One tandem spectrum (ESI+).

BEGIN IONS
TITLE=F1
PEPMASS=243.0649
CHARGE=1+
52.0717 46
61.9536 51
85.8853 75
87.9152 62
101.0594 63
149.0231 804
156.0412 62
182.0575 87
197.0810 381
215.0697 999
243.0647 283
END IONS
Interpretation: Composition C14H11O4+; not identified further. Retention 512 s.
Annotated peaks: 149.0231 C8H5O3+ loss of C6H6O | 215.0697 C13H11O3+ loss of CO | 243.0647 C14H11O4+ (precursor)
Possible structures for C14H10O4 [M+H]+ (probability): [3-(4-hydroxybenzoyl)phenyl] formate, O=COc1cccc(C(=O)c2ccc(O)cc2)c1 (7%) | 2-hydroxy-5-(2-hydroxybenzoyl)benzaldehyde, O=Cc1cc(C(=O)c2ccccc2O)ccc1O (4%) | none of these (89%)

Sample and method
Organisms in the study include: Bacteria, Fungi
Acquired on: Q Exactive Plus
Sample metadata: method: reverse phase LC-MS/MS, Q Exactive Plus; extract: 50% methanol soak; material: wood shavings extract
Dataset: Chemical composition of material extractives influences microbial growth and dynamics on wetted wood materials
